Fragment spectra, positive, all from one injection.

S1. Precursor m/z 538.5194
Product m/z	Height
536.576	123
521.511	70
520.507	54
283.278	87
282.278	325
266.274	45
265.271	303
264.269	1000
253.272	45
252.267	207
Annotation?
Cer 18:1;O2/16:0, C34H67NO3, [M+H]+; ceramide by its class-specific fragments. Double-bond positions are not determined. It comes off at 750 s.
Peaks: 520.507 C34H66NO2+; 282.278 C18H36NO+; 264.269 C18H34N+; 252.267 C17H34N+

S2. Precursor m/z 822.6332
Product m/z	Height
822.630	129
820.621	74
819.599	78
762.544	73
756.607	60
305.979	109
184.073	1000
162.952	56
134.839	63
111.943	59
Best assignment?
Level 3: PC O-40:5 | C48H88NO7P | [M+H]+. Sum composition; the individual chains are not resolved. It comes off at 550 s.
Peaks: 822.630 C48H89NO7P+ precursor; 756.607 C47H83NO4P+

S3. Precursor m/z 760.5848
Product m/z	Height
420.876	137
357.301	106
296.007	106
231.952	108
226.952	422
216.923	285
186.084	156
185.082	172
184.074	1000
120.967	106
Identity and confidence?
phosphatidylcholine; PC 34:1; C42H82NO8P; [M+H]+. It comes off at 789 s.
Peaks: 357.301 C21H41O4+; 185.082 C9H13O4+

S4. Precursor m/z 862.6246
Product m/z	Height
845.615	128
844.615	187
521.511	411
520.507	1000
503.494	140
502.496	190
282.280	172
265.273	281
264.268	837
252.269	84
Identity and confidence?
C46H87NO13, seen as [M+H]+: Hex2Cer 18:1;O2/16:0. Double-bond positions are not determined. (dihexosylceramide). It comes off at 622 s.
Peaks: 844.615 C46H86NO12+; 520.507 C34H66NO2+; 502.496 C34H64NO+; 282.280 C18H36NO+; 264.268 C18H34N+; 252.269 C17H34N+

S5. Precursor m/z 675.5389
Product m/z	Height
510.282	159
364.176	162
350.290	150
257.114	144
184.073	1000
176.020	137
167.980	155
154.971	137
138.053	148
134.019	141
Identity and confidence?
Lipid: SM 32:1;O2 (C37H75N2O6P, [M+H]+). It comes off at 463 s.

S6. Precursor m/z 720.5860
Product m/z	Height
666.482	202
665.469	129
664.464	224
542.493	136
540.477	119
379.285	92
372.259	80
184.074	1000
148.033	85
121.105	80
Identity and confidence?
Level 3: PC O-32:0 | C40H82NO7P | [M+H]+. It comes off at 519 s.
Peaks: 379.285 C23H39O4+

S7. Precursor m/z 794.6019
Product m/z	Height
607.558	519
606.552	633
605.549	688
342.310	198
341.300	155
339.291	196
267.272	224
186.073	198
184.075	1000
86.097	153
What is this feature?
ether phosphatidylcholine; PC O-38:5; C46H84NO7P; [M+H]+. It comes off at 495 s.
Peaks: 605.549 C39H73O4+; 339.291 C21H39O3+; 86.097 C5H12N+

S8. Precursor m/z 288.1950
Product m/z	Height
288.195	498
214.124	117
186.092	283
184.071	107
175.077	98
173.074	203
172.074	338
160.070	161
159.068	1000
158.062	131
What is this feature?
Composition C18H26NO2+; not identified further. Likely class: Quinolines and derivatives. It comes off at 378 s.
Peaks: 288.195 C18H26NO2+ precursor; 186.092 C12H12NO+; 159.068 C10H9NO+•

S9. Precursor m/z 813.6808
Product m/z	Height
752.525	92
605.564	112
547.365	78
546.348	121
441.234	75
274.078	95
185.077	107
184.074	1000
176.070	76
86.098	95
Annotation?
Lipid: SM 42:2;O2 (C47H93N2O6P, [M+H]+). It comes off at 446 s.
Peaks: 176.070 C10H10NO2+

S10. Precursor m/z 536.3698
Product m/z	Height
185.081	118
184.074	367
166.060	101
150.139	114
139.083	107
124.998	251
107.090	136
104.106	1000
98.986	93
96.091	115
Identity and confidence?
Lipid: LPC 19:1 (C27H54NO7P, [M+H]+). It comes off at 435 s.
Peaks: 185.081 C9H13O4+; 104.106 C5H14NO+

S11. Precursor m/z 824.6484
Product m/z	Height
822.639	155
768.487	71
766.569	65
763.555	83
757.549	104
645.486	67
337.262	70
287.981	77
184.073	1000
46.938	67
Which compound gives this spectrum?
[M+H]+ of PC O-40:4, C48H90NO7P (rule-based lipid annotation). It comes off at 561 s.
Peaks: 766.569 C44H81NO7P+; 645.486 C36H70O7P+

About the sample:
Organism or sample type: Homo sapiens
Acquired on: maXis
Sample metadata: method: C18 reversed-phase, positive ESI, maXis qTOF; material: sputum
Project: Cross Sectional CF Sputum Samples
MassIVE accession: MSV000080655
